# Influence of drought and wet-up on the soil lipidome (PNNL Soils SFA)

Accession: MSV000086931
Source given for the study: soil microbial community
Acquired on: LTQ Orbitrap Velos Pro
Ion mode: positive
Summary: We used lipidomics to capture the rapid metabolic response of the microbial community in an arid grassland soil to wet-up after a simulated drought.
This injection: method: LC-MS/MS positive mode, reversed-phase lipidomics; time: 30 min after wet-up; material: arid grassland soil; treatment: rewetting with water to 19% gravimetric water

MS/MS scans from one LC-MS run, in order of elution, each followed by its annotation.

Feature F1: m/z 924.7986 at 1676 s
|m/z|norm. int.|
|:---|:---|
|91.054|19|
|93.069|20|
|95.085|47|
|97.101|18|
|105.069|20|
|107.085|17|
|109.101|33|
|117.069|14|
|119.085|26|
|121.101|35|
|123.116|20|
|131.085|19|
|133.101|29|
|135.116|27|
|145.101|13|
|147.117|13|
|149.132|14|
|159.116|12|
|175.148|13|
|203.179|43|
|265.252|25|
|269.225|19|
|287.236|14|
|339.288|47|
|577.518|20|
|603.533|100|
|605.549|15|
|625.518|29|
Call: Lipid: TG 56:6 (C59H102O6, [M+NH4]+).
Peak assignments: 625.518 C41H69O4+ | 605.549 C39H73O4+ | 603.533 C39H71O4+ | 577.518 C37H69O4+ | 339.288 C21H39O3+ | 287.236 C20H31O+ | 269.225 C20H29+ | 265.252 C18H33O+ | 203.179 C15H23+ | 175.148 C13H19+ | 159.116 C12H15+ | 149.132 C11H17+ | 147.117 C11H15+ | 145.101 C11H13+ | 135.116 C10H15+ | 133.101 C10H13+ | 131.085 C10H11+ | 123.116 C9H15+ | 121.101 C9H13+ | 119.085 C9H11+ | 117.069 C9H9+ | 109.101 C8H13+ | 107.085 C8H11+ | 105.069 C8H9+ | 97.101 C7H13+ | 95.085 C7H11+ | 93.069 C7H9+ | 91.054 C7H7+

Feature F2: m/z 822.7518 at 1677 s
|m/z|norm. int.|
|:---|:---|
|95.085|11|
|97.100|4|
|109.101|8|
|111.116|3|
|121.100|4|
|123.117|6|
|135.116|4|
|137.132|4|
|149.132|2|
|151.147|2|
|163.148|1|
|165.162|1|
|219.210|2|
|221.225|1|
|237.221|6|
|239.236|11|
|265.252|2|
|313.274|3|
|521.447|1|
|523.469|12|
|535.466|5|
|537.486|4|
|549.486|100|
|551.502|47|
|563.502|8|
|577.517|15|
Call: Level 3: TG 48:1 | C51H96O6 | [M+NH4]+. Sum composition; the individual chains are not resolved.
Peak assignments: 577.517 C37H69O4+ | 563.502 C36H67O4+ | 551.502 C35H67O4+ | 549.486 C35H65O4+ | 537.486 C34H65O4+ | 523.469 C33H63O4+ | 239.236 C16H31O+ | 237.221 C16H29O+ | 123.117 C9H15+ | 121.100 C9H13+ | 109.101 C8H13+ | 97.100 C7H13+ | 95.085 C7H11+

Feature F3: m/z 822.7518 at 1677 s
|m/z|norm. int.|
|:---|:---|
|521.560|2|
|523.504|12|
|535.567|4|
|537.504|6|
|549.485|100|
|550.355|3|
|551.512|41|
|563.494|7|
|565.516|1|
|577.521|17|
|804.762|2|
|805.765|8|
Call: C51H100NO6+; most likely C51H96O6 as [M+NH4]+. No structure assigned.
Peak assignments: 549.485 C35H65O4+

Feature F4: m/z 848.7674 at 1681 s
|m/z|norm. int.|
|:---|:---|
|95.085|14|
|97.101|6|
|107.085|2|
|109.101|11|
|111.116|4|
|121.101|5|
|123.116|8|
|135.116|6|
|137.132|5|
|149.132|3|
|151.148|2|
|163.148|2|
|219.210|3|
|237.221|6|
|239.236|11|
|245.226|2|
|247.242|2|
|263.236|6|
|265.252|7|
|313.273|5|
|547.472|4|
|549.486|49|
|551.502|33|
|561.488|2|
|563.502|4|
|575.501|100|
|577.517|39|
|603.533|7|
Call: triacylglycerol; TG 50:2; C53H98O6; [M+NH4]+. Sum composition; the individual chains are not resolved.
Peak assignments: 603.533 C39H71O4+ | 577.517 C37H69O4+ | 575.501 C37H67O4+ | 551.502 C35H67O4+ | 549.486 C35H65O4+ | 313.273 C19H37O3+ | 265.252 C18H33O+ | 263.236 C18H31O+ | 239.236 C16H31O+ | 237.221 C16H29O+ | 137.132 C10H17+ | 135.116 C10H15+ | 123.116 C9H15+ | 121.101 C9H13+ | 109.101 C8H13+ | 97.101 C7H13+ | 95.085 C7H11+

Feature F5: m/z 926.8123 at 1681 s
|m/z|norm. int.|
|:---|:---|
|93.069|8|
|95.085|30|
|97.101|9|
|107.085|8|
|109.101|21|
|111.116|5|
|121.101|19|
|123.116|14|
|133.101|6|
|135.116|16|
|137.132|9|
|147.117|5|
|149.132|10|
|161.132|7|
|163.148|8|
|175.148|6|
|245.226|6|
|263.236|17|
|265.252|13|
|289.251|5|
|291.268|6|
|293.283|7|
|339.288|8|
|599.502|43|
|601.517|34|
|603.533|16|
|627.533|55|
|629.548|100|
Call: Level 3: TG 56:5 | C59H104O6 | [M+NH4]+.
Peak assignments: 629.548 C41H73O4+ | 627.533 C41H71O4+ | 603.533 C39H71O4+ | 601.517 C39H69O4+ | 599.502 C39H67O4+ | 339.288 C21H39O3+ | 293.283 C20H37O+ | 291.268 C20H35O+ | 289.251 C20H33O+ | 265.252 C18H33O+ | 263.236 C18H31O+ | 245.226 C18H29+ | 175.148 C13H19+ | 163.148 C12H19+ | 161.132 C12H17+ | 149.132 C11H17+ | 147.117 C11H15+ | 137.132 C10H17+ | 135.116 C10H15+ | 133.101 C10H13+ | 123.116 C9H15+ | 121.101 C9H13+ | 111.116 C8H15+ | 109.101 C8H13+ | 107.085 C8H11+ | 97.101 C7H13+ | 95.085 C7H11+ | 93.069 C7H9+
